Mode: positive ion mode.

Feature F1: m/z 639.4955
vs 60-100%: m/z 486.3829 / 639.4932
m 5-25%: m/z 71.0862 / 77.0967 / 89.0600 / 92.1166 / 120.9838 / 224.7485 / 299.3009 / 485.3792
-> Unknown. It comes off at 484 s.

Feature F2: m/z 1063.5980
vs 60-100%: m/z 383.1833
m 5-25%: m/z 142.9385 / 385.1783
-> Unknown. It comes off at 485 s.

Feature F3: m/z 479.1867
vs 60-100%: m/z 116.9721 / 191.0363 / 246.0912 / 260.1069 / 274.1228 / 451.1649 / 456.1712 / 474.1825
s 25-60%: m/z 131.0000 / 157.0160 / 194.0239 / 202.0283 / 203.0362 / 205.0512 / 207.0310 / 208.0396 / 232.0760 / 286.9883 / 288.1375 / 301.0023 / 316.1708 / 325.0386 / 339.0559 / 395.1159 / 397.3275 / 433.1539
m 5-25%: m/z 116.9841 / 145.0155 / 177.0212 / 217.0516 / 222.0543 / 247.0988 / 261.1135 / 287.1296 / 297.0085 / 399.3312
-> Unknown. It comes off at 485 s.

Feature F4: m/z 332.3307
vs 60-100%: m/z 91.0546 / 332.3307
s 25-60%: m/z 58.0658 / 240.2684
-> [M]+ of C23H42N: Benzyl-dimethyl-tetradecylammonium, CCCCCCCCCCCCCC[N+](C)(C)Cc1ccccc1, or an isomer much like it. It comes off at 486 s.
Ranked candidates for C23H42N [M]+: Benzyl-dimethyl-tetradecylammonium, CCCCCCCCCCCCCC[N+](C)(C)Cc1ccccc1 (0.96); not listed (0.04)
Assigned peaks: 332.3307: precursor; 240.2684: C16H34N+ loss of C7H8; 91.0546: C7H7+; 58.0658: C3H8N+

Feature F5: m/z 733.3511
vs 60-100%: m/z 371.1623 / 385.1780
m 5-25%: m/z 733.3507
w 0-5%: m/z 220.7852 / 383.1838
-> Unassigned. It comes off at 486 s.

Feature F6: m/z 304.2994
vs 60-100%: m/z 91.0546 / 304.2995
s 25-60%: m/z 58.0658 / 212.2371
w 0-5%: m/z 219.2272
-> [M]+ of C21H38N: Benzododecinium, CCCCCCCCCCCC[N+](C)(C)Cc1ccccc1, or an isomer much like it. Likely class: Benzene and substituted derivatives. It comes off at 486 s.
Ranked candidates for C21H38N [M]+: Benzododecinium, CCCCCCCCCCCC[N+](C)(C)Cc1ccccc1 (0.97); not listed (0.03)
Assigned peaks: 304.2995: precursor; 212.2371: C14H30N+ loss of C7H8; 91.0546: C7H7+; 58.0658: C3H8N+

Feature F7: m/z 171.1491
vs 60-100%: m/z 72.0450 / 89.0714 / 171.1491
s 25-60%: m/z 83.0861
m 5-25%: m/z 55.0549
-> Likely formula C9H18N2O ([M+H]+, ion C9H19N2O+). It comes off at 487 s.
Ranked candidates for C9H18N2O [M+H]+: 3-Cyclohexyl-1,1-dimethylurea, CN(C)C(=O)NC1CCCCC1 (0.28); not listed (0.72)
Assigned peaks: 171.1491: precursor; 89.0714: C3H9N2O+ loss of C6H10; 83.0861: C6H11+ loss of C3H8N2O; 72.0450: C3H6NO+ loss of C6H13N; 55.0549: C4H7+

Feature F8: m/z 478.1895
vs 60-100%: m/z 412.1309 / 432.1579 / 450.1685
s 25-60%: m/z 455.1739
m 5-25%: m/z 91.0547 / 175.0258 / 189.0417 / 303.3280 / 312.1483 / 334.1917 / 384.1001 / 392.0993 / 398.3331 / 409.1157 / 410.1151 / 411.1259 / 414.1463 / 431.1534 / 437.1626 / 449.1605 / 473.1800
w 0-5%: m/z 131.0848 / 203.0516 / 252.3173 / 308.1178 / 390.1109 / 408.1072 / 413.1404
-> Not annotated. It comes off at 488 s.

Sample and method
Sample origin: Streptomyces sp.
Acquired on: Q Exactive HF
Project: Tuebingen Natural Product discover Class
